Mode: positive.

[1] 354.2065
{354.2086, 999} precursor
{336.1965, 524} C22H26NO2+
{109.1017, 105} C8H13+
{95.0862, 96} C7H11+
{119.0861, 86} C9H11+
{107.0862, 82} C8H11+
{308.2019, 76} C21H26NO+
{133.1016, 76} C10H13+
{81.0705, 76} C6H9+
{93.0705, 69} C7H9+
{294.1530, 64}
{305.1755, 62}
{147.1169, 61} C11H15+
{159.1172, 58} C12H15+
{135.1173, 56} C10H15+
{319.1927, 55}
{290.1905, 53} C21H24N+
{245.1547, 53} C16H21O2+
{123.0807, 52} C8H11O+
{319.2287, 51}
{185.1332, 50} C14H17+
{145.1014, 50} C11H13+
{266.1187, 50} C17H16NO2+
{149.0967, 49} C10H13O+
{287.1656, 49} C18H23O3+
{121.1019, 48} C9H13+
{83.0500, 48} C5H7O+
{157.1017, 47} C12H13+
Result: Ion formula C22H28NO3+; adduct and structure open. Estimated probability 1.00. It comes off at 613 s.

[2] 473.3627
{473.3629, 999} precursor
{277.1799, 209} C17H25O3+
{107.0860, 136} C8H11+
{81.0705, 116} C6H9+
{119.0859, 112} C9H11+
{95.0859, 100} C7H11+
{109.1017, 99} C8H13+
{135.1171, 80} C10H15+
{93.0703, 78} C7H9+
{161.0958, 74} C11H13O+
{145.1017, 73} C11H13+
{223.1332, 72} C13H19O3+
{159.1166, 70} C12H15+
{97.1019, 69} C7H13+
{105.0705, 67} C8H9+
{121.1012, 65} C9H13+
{133.1016, 63} C10H13+
{171.1175, 61} C13H15+
{157.1014, 59} C12H13+
{151.0755, 58} C9H11O2+
{455.3528, 58} C30H47O3+
{123.0810, 55} C8H11O+
{109.0652, 54} C7H9O+
{183.1174, 54} C14H15+
{121.0654, 52} C8H9O+
{135.0806, 50} C9H11O+
{123.1172, 49} C9H15+
{147.1171, 49} C11H15+
Result: Ion formula C30H49O4+; adduct and structure open. Estimated probability 1.00. It comes off at 615 s.

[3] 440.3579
{89.0603, 999} C4H9O2+
{133.0861, 589} C6H13O3+
{283.1751, 289} C12H27O7+
{85.1018, 253} C6H13+
{75.0448, 226} C3H7O2+
{397.2717, 205}
{177.1124, 172} C8H17O4+
{423.3317, 153} C22H47O7+
{98.9847, 144}
{299.2947, 108} C19H39O2+
{155.0107, 66}
{173.0213, 47}
{239.1485, 45}
{83.0864, 38}
{142.0264, 38}
{87.0447, 34}
{195.1218, 31}
{119.0860, 30}
{109.1017, 30}
Result: Likely formula C22H46O7 ([M+NH4]+, ion C22H50NO7+). Class: Organooxygen compounds. Estimated probability 0.94. It comes off at 619 s.
Chance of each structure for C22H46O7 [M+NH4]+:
CCCCCCCCCCOCCOCCOCCOCCOCCOCCO 45%
CC(C)CCCCCCCOCCOCCOCCOCCOCCOCCO 6%
other 49%

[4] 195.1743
{195.1745, 999} precursor
{125.0964, 281} C8H13O+
{139.1117, 128} C9H15O+
{107.0859, 118} C8H11+
{121.1018, 114} C9H13+
{139.0395, 107}
{89.0601, 99}
{167.0701, 82}
{135.1169, 80} C10H15+
{93.0703, 80} C7H9+
{149.0964, 80}
{111.0806, 77} C7H11O+
{95.0495, 75} C6H7O+
{139.0755, 74}
{135.0805, 74}
{95.0861, 61} C7H11+
{83.0497, 58} C5H7O+
{81.0702, 50} C6H9+
{79.0546, 47} C6H7+
{137.0599, 46}
{180.0933, 43}
{97.0653, 42} C6H9O+
{137.0962, 40} C9H13O+
{109.1016, 37} C8H13+
{85.0653, 36} C5H9O+
{83.0861, 36} C6H11+
{111.0443, 35}
{149.1325, 33} C11H17+
Result: Ion formula C13H23O+; adduct and structure open. Estimated probability 0.99. It comes off at 619 s.

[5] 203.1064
{161.0961, 999} C11H13O+
{203.1067, 454} precursor
{175.1118, 185} C12H15O+
{133.1013, 46} C10H13+
{105.0703, 44} C8H9+
Result: Ion formula C13H15O2+; adduct and structure open. Estimated probability 1.00. It comes off at 621 s.

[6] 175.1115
{175.1118, 999} precursor
{160.0883, 167} C11H12O+•
{147.0806, 124} C10H11O+
{105.0703, 84} C8H9+
{119.0859, 79} C9H11+
{121.0650, 74} C8H9O+
{142.0779, 70} C11H10+•
{147.1170, 69} C11H15+
{133.0648, 53} C9H9O+
{157.1013, 53} C12H13+
{146.0729, 47} C10H10O+•
{145.0648, 33} C10H9O+
{133.1012, 29} C10H13+
{135.0806, 22} C9H11O+
{91.0547, 17} C7H7+
{141.0698, 16} C11H9+
{129.0700, 14} C10H9+
{117.0704, 12} C9H9+
{173.0958, 10}
{81.0705, 8} C6H9+
{145.1014, 8} C11H13+
{115.0547, 8} C9H7+
{131.0856, 8} C10H11+
{159.0807, 7} C11H11O+
{107.0858, 7} C8H11+
{95.0499, 6}
{128.0618, 5}
Result: Ion formula C12H15O+; adduct and structure open. Estimated probability 1.00. It comes off at 621 s.

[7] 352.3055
{89.0603, 999}
{195.1227, 593} C8H19O5+
{133.0860, 442}
{335.2806, 368} C18H39O5+
{85.1017, 243} C6H13+
{317.2130, 182}
{285.1849, 160}
{303.1952, 122}
{121.1015, 121} C9H13+
{95.0861, 117} C7H11+
{159.1171, 103} C12H15+
{149.0234, 98}
{275.1998, 98}
{81.0704, 89} C6H9+
{151.0967, 89} C6H15O4+
{177.1120, 85}
{171.1170, 84}
{173.1329, 83} C13H17+
{335.1844, 81}
{335.2212, 79}
{119.0855, 78} C9H11+
{93.0704, 76} C7H9+
{107.0858, 75} C8H11+
{257.1896, 74}
{173.0963, 74}
{109.1017, 73} C8H13+
{303.1616, 72}
{289.2150, 72}
Result: Likely formula C18H38O5 ([M+NH4]+, ion C18H42NO5+). Class: Organooxygen compounds. Estimated probability 0.96. It comes off at 622 s.
Chance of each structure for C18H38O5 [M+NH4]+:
2-[2-[2-(2-decoxyethoxy)ethoxy]ethoxy]ethanol, CCCCCCCCCCOCCOCCOCCOCCO 19%
other 81%

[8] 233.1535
{109.0288, 999} C6H5O2+
{233.1539, 997} precursor
{123.1169, 95} C9H15+
{173.1324, 79} C13H17+
{159.1168, 66} C12H15+
{177.1272, 60} C12H17O+
{145.1015, 58} C11H13+
{177.0914, 55} C11H13O2+
{173.0961, 49}
{151.1119, 47} C10H15O+
{111.0446, 46} C6H7O2+
{191.1432, 44} C13H19O+
{109.1016, 43} C8H13+
{121.1018, 39}
{131.0858, 37}
{107.0860, 36}
{175.1121, 33}
{149.0968, 30}
Result: Ion formula C15H21O2+; adduct and structure open. Estimated probability 1.00. It comes off at 629 s.

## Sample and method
Source given for the study: environmental samples
Instrument: Q Exactive
Preparation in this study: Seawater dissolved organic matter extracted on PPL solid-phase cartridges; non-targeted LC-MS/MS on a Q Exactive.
Extract: PPL solid-phase extraction
Material: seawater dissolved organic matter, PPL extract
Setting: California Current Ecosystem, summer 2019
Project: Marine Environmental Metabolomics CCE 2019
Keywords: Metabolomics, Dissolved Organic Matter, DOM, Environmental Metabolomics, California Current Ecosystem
